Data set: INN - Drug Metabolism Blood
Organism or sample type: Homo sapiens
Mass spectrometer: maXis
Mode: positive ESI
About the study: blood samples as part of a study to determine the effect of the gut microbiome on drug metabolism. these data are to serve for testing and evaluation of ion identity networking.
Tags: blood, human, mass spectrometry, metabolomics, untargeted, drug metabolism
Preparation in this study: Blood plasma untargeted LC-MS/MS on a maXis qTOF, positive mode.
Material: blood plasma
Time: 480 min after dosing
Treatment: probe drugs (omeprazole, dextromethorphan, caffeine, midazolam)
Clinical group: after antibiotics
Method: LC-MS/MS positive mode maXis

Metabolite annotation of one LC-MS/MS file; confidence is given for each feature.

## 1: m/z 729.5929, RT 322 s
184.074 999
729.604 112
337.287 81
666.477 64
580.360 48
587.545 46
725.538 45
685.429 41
[M+H]+ of SM 36:2;O2, C41H81N2O6P (rule-based lipid annotation).

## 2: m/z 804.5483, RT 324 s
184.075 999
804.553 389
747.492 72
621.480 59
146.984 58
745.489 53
[M+H]+ of PC 38:7, C46H78NO8P.
Annotated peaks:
m/z 146.984 C4H4O4P+
m/z 745.489 C43H70O8P+ (C3H9N lost)
m/z 747.492 C43H72O8P+ (C3H7N lost)
m/z 804.553 C46H79NO8P+ precursor

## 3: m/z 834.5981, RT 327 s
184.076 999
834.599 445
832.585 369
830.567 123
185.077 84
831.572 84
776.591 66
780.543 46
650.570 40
phosphatidylcholine; PC 40:6; C48H84NO8P; [M+H]+.
Annotated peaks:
m/z 184.076 C12H10NO+
m/z 776.591 C46H83NO6P+ (C2H2O2 lost)
m/z 834.599 C48H85NO8P+ precursor

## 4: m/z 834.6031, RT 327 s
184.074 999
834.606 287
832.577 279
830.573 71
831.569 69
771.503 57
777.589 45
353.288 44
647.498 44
Lipid: PC 40:6 (C48H84NO8P, [M+H]+).
Annotated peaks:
m/z 353.288 C25H37O+
m/z 647.498 C36H72O7P+
m/z 834.606 C48H85NO8P+ precursor

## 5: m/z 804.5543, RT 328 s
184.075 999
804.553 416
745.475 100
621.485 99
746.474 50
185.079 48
[M+H]+ of PC 38:7, C46H78NO8P.
Annotated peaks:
m/z 745.475 C43H70O8P+ (C3H9N lost)
m/z 746.474 C42H69NO8P+ (C4H10 lost)
m/z 804.553 C46H79NO8P+ precursor

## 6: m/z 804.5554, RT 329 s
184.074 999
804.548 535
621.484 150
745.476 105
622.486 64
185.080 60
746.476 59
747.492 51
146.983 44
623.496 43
[M+H]+ of PC 38:7, C46H78NO8P.
Annotated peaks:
m/z 146.983 C4H4O4P+
m/z 745.476 C43H70O8P+ (C3H9N lost)
m/z 746.476 C42H69NO8P+ (C4H10 lost)
m/z 747.492 C43H72O8P+ (C3H7N lost)
m/z 804.548 C46H79NO8P+ precursor

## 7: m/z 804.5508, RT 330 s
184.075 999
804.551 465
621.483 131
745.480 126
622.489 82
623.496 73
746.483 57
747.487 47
Ion formula C44H80NNaO8P+; adduct and structure open. Class: Glycerophospholipids.
Annotated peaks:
m/z 745.480 C41H71NaO8P+ (C3H9N lost)
m/z 747.487 C41H73NaO8P+ (C3H7N lost)
m/z 804.551 C44H80NNaO8P+ precursor

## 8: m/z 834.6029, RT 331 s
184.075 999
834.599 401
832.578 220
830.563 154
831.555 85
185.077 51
Fragments are those of a phosphatidylcholine. Mass fits PC 40:6, C48H84NO8P, as [M+H]+.
